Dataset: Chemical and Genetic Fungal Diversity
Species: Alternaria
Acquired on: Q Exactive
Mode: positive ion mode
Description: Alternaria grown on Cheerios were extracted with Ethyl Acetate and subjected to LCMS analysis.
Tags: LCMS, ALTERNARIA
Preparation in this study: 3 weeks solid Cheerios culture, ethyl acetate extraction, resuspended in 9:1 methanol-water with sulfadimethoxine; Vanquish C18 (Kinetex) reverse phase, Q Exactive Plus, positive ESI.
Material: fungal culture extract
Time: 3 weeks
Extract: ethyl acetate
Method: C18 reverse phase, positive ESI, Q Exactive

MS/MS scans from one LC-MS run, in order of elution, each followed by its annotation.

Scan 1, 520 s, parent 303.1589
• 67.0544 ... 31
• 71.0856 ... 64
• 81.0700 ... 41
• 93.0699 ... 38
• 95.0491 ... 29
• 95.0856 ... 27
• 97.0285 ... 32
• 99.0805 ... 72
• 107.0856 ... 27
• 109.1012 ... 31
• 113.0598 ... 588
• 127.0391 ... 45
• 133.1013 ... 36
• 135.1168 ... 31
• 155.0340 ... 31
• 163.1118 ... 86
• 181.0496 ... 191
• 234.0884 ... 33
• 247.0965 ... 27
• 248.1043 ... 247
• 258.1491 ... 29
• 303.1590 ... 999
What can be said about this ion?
Ion formula C18H23O4+; adduct and structure open. Confidence 0.98.
Fragment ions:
m/z 67.0544 C5H7+
m/z 71.0856 C5H11+
m/z 81.0700 C6H9+
m/z 93.0699 C7H9+
m/z 95.0491 C6H7O+
m/z 95.0856 C7H11+
m/z 97.0285 C5H5O2+
m/z 99.0805 C6H11O+
m/z 107.0856 C8H11+
m/z 109.1012 C8H13+
m/z 113.0598 C6H9O2+
m/z 127.0391 C6H7O3+
m/z 133.1013 C10H13+
m/z 135.1168 C10H15+
m/z 155.0340 C7H7O4+
m/z 163.1118 C11H15O+
m/z 181.0496 C9H9O4+
m/z 247.0965 C14H15O4+ loss of C4H8
m/z 248.1043 C14H16O4+•
m/z 303.1590 C18H23O4+ precursor

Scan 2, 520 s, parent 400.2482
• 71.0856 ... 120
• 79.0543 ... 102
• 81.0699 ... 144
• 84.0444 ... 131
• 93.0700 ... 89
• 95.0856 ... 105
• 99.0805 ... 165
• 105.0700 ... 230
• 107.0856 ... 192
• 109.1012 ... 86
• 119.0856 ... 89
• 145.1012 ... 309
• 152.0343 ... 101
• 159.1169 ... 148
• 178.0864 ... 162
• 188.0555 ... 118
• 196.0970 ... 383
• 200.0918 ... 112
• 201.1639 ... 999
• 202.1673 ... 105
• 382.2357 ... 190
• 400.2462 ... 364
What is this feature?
C24H33NO4, [M+H]+: Altersetin or an isomer (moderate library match). CC=CC=CC1C=CC2CC(C)CCC2C1(C)C(O)=C1C(=O)C(C(C)O)N=C1O Ambiguous: CC=CC=CC1C=CC2CC(C)CCC2C1(C)C(=O)c1c(O)[nH]c(C(C)O)c1O fits too.
Fragment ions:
m/z 79.0543 C6H7+
m/z 81.0699 C6H9+
m/z 84.0444 C4H6NO+
m/z 93.0700 C7H9+
m/z 95.0856 C7H11+
m/z 105.0700 C8H9+
m/z 107.0856 C8H11+
m/z 109.1012 C8H13+
m/z 119.0856 C9H11+
m/z 145.1012 C11H13+
m/z 152.0343 C7H6NO3+
m/z 159.1169 C12H15+
m/z 178.0864 C10H12NO2+
m/z 196.0970 C10H14NO3+
m/z 201.1639 C15H21+
m/z 400.2462 C24H34NO4+ precursor

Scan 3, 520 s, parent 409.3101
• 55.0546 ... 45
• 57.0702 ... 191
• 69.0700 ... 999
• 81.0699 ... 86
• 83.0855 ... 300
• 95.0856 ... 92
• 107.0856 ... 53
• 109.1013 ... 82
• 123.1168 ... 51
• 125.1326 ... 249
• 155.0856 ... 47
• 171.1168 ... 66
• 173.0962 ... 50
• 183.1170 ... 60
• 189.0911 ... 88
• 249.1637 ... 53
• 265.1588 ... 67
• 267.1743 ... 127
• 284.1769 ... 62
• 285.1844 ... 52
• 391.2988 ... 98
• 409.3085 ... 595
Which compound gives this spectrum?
Ion formula C28H41O2+; adduct and structure open. Confidence 0.97.
Fragment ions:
m/z 55.0546 C4H7+
m/z 57.0702 C4H9+
m/z 69.0700 C5H9+
m/z 81.0699 C6H9+
m/z 83.0855 C6H11+
m/z 95.0856 C7H11+
m/z 107.0856 C8H11+
m/z 109.1013 C8H13+
m/z 123.1168 C9H15+
m/z 125.1326 C9H17+
m/z 155.0856 C12H11+
m/z 171.1168 C13H15+
m/z 173.0962 C12H13O+
m/z 183.1170 C14H15+
m/z 189.0911 C12H13O2+
m/z 249.1637 C19H21+
m/z 265.1588 C19H21O+
m/z 267.1743 C19H23O+
m/z 285.1844 C19H25O2+
m/z 391.2988 C28H39O+ loss of H2O
m/z 409.3085 C28H41O2+ precursor
Chance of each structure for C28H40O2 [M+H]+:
Tricholimbrin C, Cc1c2c(cc3c1CCC1(C)C3C(=O)CC1C(C)C=CC(C)C(C)C)CCC(O)C2: 0.07
Citreoanthrasteroide A, Cc1c2c(cc3c1C(=O)CC1(C)C3CCC1C(C)C=CC(C)C(C)C)CCC(O)C2: 0.03
not listed: 0.90
